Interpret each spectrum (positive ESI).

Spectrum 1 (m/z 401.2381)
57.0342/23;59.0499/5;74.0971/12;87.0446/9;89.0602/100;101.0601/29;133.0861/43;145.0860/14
Likely formula C17H36O10 ([M+H]+, ion C17H37O10+). Estimated probability 0.99. Elutes at 2.6 min.
Candidates for C17H36O10 [M+H]+, with the chance of each: OCCOCCOCCOCCOCC(O)COCCOCCOCCO (in silico), p=0.08; OCCOCCOCCOCCOCC(CO)OCCOCCOCCO (in silico), p=0.03; other, p=0.89
Peak assignments: m/z 57.0342 C3H5O+; m/z 59.0499 C3H7O+; m/z 87.0446 C4H7O2+; m/z 89.0602 C4H9O2+; m/z 101.0601 C5H9O2+; m/z 133.0861 C6H13O3+; m/z 145.0860 C7H13O3+

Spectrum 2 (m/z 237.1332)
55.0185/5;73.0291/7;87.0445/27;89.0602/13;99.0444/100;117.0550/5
Likely formula C10H20O6 ([M+H]+, ion C10H21O6+). Class: Carboxylic acids and derivatives. Estimated probability 0.98. Elutes at 2.6 min.
Candidates for C10H20O6 [M+H]+, with the chance of each: methyl 3-[2-[2-(2-hydroxyethoxy)ethoxy]ethoxy]propanoate, COC(=O)CCOCCOCCOCCO, p=0.07; COCCOC(=O)CCOCCOCCO (in silico), p=0.04; other, p=0.89
Peak assignments: m/z 55.0185 C3H3O+; m/z 73.0291 C3H5O2+; m/z 87.0445 C4H7O2+; m/z 89.0602 C4H9O2+; m/z 99.0444 C5H7O2+; m/z 117.0550 C5H9O3+

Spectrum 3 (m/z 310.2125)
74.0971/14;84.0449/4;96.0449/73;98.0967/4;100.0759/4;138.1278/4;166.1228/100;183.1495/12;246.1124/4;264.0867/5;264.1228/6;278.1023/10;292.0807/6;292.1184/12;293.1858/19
Ion formula C16H28N3O3+; adduct and structure open. Estimated probability 0.99. Elutes at 2.7 min.
Peak assignments: m/z 74.0971 C4H12N+; m/z 84.0449 C4H6NO+; m/z 96.0449 C5H6NO+; m/z 98.0967 C6H12N+; m/z 100.0759 C5H10NO+; m/z 138.1278 C9H16N+; m/z 166.1228 C10H16NO+; m/z 183.1495 C10H19N2O+; m/z 293.1858 C16H25N2O3+

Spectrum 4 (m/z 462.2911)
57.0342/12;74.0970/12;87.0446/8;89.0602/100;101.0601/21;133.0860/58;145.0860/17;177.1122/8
Likely formula C19H40O11 ([M+NH4]+, ion C19H44NO11+). Estimated probability 0.99. Elutes at 2.9 min.
Candidates for C19H40O11 [M+NH4]+, with the chance of each: OCCOCCOCCOCCOCC(O)COCCOCCOCCOCCO (in silico), p=0.06; OCCOCCOCCOCCOCCOCC(O)COCCOCCOCCO (in silico), p=0.05; other, p=0.89
Peak assignments: m/z 57.0342 C3H5O+; m/z 87.0446 C4H7O2+; m/z 89.0602 C4H9O2+; m/z 101.0601 C5H9O2+; m/z 133.0860 C6H13O3+; m/z 145.0860 C7H13O3+; m/z 177.1122 C8H17O4+

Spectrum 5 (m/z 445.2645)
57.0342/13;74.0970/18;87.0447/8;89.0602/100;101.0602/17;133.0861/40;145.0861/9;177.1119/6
Likely formula C19H40O11 ([M+H]+, ion C19H41O11+). Estimated probability 0.96. Elutes at 2.9 min.
Peak assignments: m/z 57.0342 C3H5O+; m/z 87.0447 C4H7O2+; m/z 89.0602 C4H9O2+; m/z 101.0602 C5H9O2+; m/z 133.0861 C6H13O3+; m/z 145.0861 C7H13O3+; m/z 177.1119 C8H17O4+

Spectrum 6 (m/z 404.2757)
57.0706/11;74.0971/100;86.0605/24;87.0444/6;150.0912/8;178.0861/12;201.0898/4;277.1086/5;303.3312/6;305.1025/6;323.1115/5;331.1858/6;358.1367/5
Ion formula C19H38N3O6+; adduct and structure open. Another ion of the same compound would help confirm this. Estimated probability 0.93. Elutes at 2.9 min.
Peak assignments: m/z 57.0706 C4H9+; m/z 74.0971 C4H12N+; m/z 86.0605 C4H8NO+; m/z 87.0444 C4H7O2+; m/z 150.0912 C9H12NO+; m/z 178.0861 C10H12NO2+

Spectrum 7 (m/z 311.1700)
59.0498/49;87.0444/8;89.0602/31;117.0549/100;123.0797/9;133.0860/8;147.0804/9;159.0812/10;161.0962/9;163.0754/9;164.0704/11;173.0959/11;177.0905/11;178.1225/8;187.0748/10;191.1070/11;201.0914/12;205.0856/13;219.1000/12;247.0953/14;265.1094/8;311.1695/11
Likely formula C13H26O8 ([M+H]+, ion C13H27O8+). Estimated probability 0.93. Elutes at 3.0 min.
Candidates for C13H26O8 [M+H]+, with the chance of each: COC(=O)COCCOCCOCCOCCOCCO, p=0.15; other, p=0.85
Peak assignments: m/z 59.0498 C3H7O+; m/z 87.0444 C4H7O2+; m/z 89.0602 C4H9O2+; m/z 117.0549 C5H9O3+; m/z 133.0860 C6H13O3+; m/z 147.0804 C10H11O+; m/z 159.0812 C11H11O+; m/z 161.0962 C11H13O+; m/z 163.0754 C10H11O2+; m/z 177.0905 C11H13O2+; m/z 191.1070 C12H15O2+; m/z 311.1695 C13H27O8+ (precursor)

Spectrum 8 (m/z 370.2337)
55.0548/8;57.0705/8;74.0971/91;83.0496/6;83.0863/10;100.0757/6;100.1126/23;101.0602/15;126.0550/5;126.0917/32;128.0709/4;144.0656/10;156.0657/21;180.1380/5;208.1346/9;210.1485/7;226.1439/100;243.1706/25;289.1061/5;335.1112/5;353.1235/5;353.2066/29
Ion formula probably C18H32N3O5+. Estimated probability 0.84. Elutes at 3.0 min.
Peak assignments: m/z 55.0548 C4H7+; m/z 57.0705 C4H9+; m/z 74.0971 C4H12N+; m/z 83.0496 C5H7O+; m/z 83.0863 C6H11+; m/z 100.0757 C5H10NO+; m/z 100.1126 C6H14N+; m/z 101.0602 C5H9O2+; m/z 126.0550 C6H8NO2+; m/z 126.0917 C7H12NO+; m/z 128.0709 C6H10NO2+; m/z 144.0656 C6H10NO3+; m/z 156.0657 C7H10NO3+; m/z 180.1380 C11H18NO+; m/z 208.1346 C12H18NO2+; m/z 210.1485 C12H20NO2+; m/z 226.1439 C12H20NO3+; m/z 243.1706 C12H23N2O3+

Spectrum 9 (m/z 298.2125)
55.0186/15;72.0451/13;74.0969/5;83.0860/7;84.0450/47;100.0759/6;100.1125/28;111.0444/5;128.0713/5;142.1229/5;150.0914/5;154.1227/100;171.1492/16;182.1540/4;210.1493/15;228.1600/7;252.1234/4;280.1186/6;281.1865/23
Likely formula C15H27N3O3 ([M+H]+, ion C15H28N3O3+). Estimated probability 0.87. Elutes at 3.1 min.
Peak assignments: m/z 55.0186 C3H3O+; m/z 72.0451 C3H6NO+; m/z 74.0969 C4H12N+; m/z 83.0860 C6H11+; m/z 84.0450 C4H6NO+; m/z 100.0759 C5H10NO+; m/z 100.1125 C6H14N+; m/z 111.0444 C6H7O2+; m/z 128.0713 C6H10NO2+; m/z 142.1229 C8H16NO+; m/z 150.0914 C9H12NO+; m/z 154.1227 C9H16NO+; m/z 171.1492 C9H19N2O+; m/z 182.1540 C11H20NO+; m/z 210.1493 C12H20NO2+; m/z 228.1600 C12H22NO3+; m/z 281.1865 C15H25N2O3+

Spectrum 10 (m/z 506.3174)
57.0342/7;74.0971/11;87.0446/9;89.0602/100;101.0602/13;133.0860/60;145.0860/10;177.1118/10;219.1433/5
Likely formula C21H44O12 ([M+NH4]+, ion C21H48NO12+). Estimated probability 0.97. Elutes at 3.1 min.
Candidates for C21H44O12 [M+NH4]+, with the chance of each: OCCOCCOCCOCCOCCOCC(O)COCCOCCOCCOCCO (in silico), p=0.06; OCCOCCOCCOCCOCCOCCOCC(O)COCCOCCOCCO (in silico), p=0.06; other, p=0.88
Peak assignments: m/z 57.0342 C3H5O+; m/z 87.0446 C4H7O2+; m/z 89.0602 C4H9O2+; m/z 101.0602 C5H9O2+; m/z 133.0860 C6H13O3+; m/z 145.0860 C7H13O3+; m/z 177.1118 C8H17O4+

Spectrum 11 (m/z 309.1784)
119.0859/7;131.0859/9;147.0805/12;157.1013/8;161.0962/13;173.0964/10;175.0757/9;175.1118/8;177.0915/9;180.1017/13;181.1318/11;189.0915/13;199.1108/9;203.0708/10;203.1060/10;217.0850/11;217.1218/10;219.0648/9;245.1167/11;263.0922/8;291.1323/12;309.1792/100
Likely formula C14H26N2O4 ([M+Na]+, ion C14H26N2NaO4+). Another ion of the same compound would help confirm this. Estimated probability 0.93. Elutes at 3.2 min.
Peak assignments: m/z 119.0859 C9H11+; m/z 131.0859 C10H11+; m/z 147.0805 C10H11O+; m/z 157.1013 C12H13+; m/z 161.0962 C11H13O+; m/z 173.0964 C12H13O+; m/z 175.0757 C11H11O2+; m/z 175.1118 C12H15O+; m/z 177.0915 C11H13O2+; m/z 180.1017 C10H14NO2+; m/z 181.1318 C8H18N2NaO+; m/z 189.0915 C12H13O2+; m/z 309.1792 C14H26N2NaO4+ (precursor)

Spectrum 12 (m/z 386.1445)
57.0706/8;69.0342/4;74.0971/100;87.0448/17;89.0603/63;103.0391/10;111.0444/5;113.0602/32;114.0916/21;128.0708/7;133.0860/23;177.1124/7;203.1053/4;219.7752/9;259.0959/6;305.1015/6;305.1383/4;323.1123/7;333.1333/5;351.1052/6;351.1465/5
Ion formula probably C17H24NO9+. Estimated probability 0.81. Elutes at 3.3 min.
Peak assignments: m/z 57.0706 C4H9+; m/z 69.0342 C4H5O+; m/z 87.0448 C4H7O2+; m/z 89.0603 C4H9O2+; m/z 103.0391 C4H7O3+; m/z 111.0444 C6H7O2+; m/z 113.0602 C6H9O2+; m/z 133.0860 C6H13O3+; m/z 177.1124 C8H17O4+; m/z 323.1123 C16H19O7+

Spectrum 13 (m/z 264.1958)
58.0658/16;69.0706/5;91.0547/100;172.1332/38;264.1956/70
Likely formula C16H26NO2 ([M]+, ion C16H26NO2+). Estimated probability 0.91. Elutes at 3.3 min.
Candidates, with the chance of each: COC(=O)CCCCC[N+](C)(C)Cc1ccccc1 as [M]+ (in silico), p=0.21; methyl 6-[benzyl(ethyl)amino]hexanoate, CCN(CCCCCC(=O)OC)Cc1ccccc1 as [M+H]+, p=0.09; other, p=0.70
Peak assignments: m/z 58.0658 C3H8N+; m/z 69.0706 C5H9+; m/z 91.0547 C7H7+; m/z 172.1332 C9H18NO2+; m/z 264.1956 C16H26NO2+ (precursor)

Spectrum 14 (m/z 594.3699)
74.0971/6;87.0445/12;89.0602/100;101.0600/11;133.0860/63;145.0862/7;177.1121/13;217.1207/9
Likely formula C25H52O14 ([M+NH4]+, ion C25H56NO14+). Estimated probability 0.97. Elutes at 3.5 min.
Candidates for C25H52O14 [M+NH4]+, with the chance of each: OCCOCCOCCOCCOCCOCCOCC(O)COCCOCCOCCOCCOCCO (in silico), p=0.07; OCCOCCOCCOCCOCCOCCOCCOCCOCCOCCOCCOCC(O)CO (in silico), p=0.05; COC(O)COCCOCCOCCOCCOCCOCCOCCOCCOCCOCCOCCO, p=0.04; OCCOCCOCCOCCOCCOCCOCCOCC(O)COCCOCCOCCOCCO (in silico), p=0.03; other, p=0.81
Peak assignments: m/z 87.0445 C4H7O2+; m/z 89.0602 C4H9O2+; m/z 101.0600 C5H9O2+; m/z 133.0860 C6H13O3+; m/z 145.0862 C7H13O3+; m/z 177.1121 C8H17O4+

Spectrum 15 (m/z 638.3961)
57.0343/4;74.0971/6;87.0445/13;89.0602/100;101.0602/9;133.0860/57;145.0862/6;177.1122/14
Likely formula C27H56O15 ([M+NH4]+, ion C27H60NO15+). Estimated probability 0.95. Elutes at 3.7 min.
Candidates for C27H56O15 [M+NH4]+, with the chance of each: OCCOCCOCCOCCOCCOCCOCCOCCOCCOCCOCCOCOCCOCCO, p=0.11; OCCOCCOCCOCCOCCOCCOCC(O)COCCOCCOCCOCCOCCOCCO (in silico), p=0.10; other, p=0.79
Peak assignments: m/z 57.0343 C3H5O+; m/z 87.0445 C4H7O2+; m/z 89.0602 C4H9O2+; m/z 101.0602 C5H9O2+; m/z 133.0860 C6H13O3+; m/z 145.0862 C7H13O3+; m/z 177.1122 C8H17O4+

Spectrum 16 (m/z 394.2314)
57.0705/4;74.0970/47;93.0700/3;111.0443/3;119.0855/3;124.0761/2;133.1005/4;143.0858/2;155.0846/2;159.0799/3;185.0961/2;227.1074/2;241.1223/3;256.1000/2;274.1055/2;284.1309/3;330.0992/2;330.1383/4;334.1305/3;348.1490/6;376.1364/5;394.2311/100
Ion formula C18H33N3NaO5+; adduct and structure open. Another ion of the same compound would help confirm this. Estimated probability 0.92. Elutes at 3.7 min.
Peak assignments: m/z 57.0705 C4H9+; m/z 74.0970 C4H12N+; m/z 93.0700 C7H9+; m/z 111.0443 C6H7O2+; m/z 119.0855 C9H11+; m/z 124.0761 C7H10NO+; m/z 143.0858 C11H11+; m/z 185.0961 C13H13O+; m/z 227.1074 C15H15O2+; m/z 241.1223 C16H17O2+; m/z 394.2311 C18H33N3NaO5+ (precursor)

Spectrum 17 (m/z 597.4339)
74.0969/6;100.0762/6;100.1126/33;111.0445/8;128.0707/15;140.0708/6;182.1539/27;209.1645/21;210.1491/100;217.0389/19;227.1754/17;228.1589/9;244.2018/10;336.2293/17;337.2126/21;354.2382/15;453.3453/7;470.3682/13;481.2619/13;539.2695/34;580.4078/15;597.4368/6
Likely formula C30H56N6O6 ([M+H]+, ion C30H57N6O6+). Estimated probability 0.93. Elutes at 3.9 min.
Candidates for C30H56N6O6 [M+H]+, with the chance of each: NC(=O)CCCCC(=O)NCCCCCCNC(=O)CCCCC(=O)NCCCCCCNC(=O)CCCCC(N)=O (in silico), p=0.14; other, p=0.86
Peak assignments: m/z 74.0969 C4H12N+; m/z 100.0762 C5H10NO+; m/z 100.1126 C6H14N+; m/z 111.0445 C6H7O2+; m/z 128.0707 C6H10NO2+; m/z 140.0708 C7H10NO2+; m/z 182.1539 C11H20NO+; m/z 209.1645 C12H21N2O+; m/z 210.1491 C12H20NO2+; m/z 227.1754 C12H23N2O2+; m/z 244.2018 C12H26N3O2+; m/z 336.2293 C18H30N3O3+; m/z 337.2126 C18H29N2O4+; m/z 354.2382 C16H30N6O3+•; m/z 453.3453 C24H45N4O4+; m/z 580.4078 C30H54N5O6+; m/z 597.4368 C30H57N6O6+ (precursor)

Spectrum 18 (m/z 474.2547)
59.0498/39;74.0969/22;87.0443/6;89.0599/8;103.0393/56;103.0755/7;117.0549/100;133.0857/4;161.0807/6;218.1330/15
Ion formula C19H40NO12+; adduct and structure open. Estimated probability 1.00. Elutes at 4.0 min.
Peak assignments: m/z 59.0498 C3H7O+; m/z 87.0443 C4H7O2+; m/z 89.0599 C4H9O2+; m/z 103.0393 C4H7O3+; m/z 103.0755 C5H11O2+; m/z 117.0549 C5H9O3+; m/z 133.0857 C6H13O3+; m/z 161.0807 C7H13O4+

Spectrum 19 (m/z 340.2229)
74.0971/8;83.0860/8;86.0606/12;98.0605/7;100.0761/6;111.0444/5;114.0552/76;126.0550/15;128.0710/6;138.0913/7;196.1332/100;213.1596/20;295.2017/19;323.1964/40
Ion formula probably C17H30N3O4+. Estimated probability 0.85. Elutes at 4.0 min.
Peak assignments: m/z 74.0971 C4H12N+; m/z 83.0860 C6H11+; m/z 86.0606 C4H8NO+; m/z 98.0605 C5H8NO+; m/z 100.0761 C5H10NO+; m/z 111.0444 C6H7O2+; m/z 114.0552 C5H8NO2+; m/z 126.0550 C6H8NO2+; m/z 128.0710 C6H10NO2+; m/z 138.0913 C8H12NO+; m/z 196.1332 C11H18NO2+; m/z 213.1596 C11H21N2O2+; m/z 295.2017 C16H27N2O3+; m/z 323.1964 C17H27N2O4+

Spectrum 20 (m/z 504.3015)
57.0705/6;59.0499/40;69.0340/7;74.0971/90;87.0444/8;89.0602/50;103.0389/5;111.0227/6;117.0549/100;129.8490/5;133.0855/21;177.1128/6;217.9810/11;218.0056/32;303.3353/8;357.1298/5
Ion formula C21H46NO12+; adduct and structure open. Estimated probability 0.98. Elutes at 4.0 min.
Peak assignments: m/z 57.0705 C4H9+; m/z 59.0499 C3H7O+; m/z 69.0340 C4H5O+; m/z 87.0444 C4H7O2+; m/z 89.0602 C4H9O2+; m/z 103.0389 C4H7O3+; m/z 117.0549 C5H9O3+; m/z 133.0855 C6H13O3+; m/z 177.1128 C8H17O4+; m/z 218.0056 C7H6O8+•

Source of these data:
Source given for the study: environmental samples
Acquired on: Q Exactive
Sample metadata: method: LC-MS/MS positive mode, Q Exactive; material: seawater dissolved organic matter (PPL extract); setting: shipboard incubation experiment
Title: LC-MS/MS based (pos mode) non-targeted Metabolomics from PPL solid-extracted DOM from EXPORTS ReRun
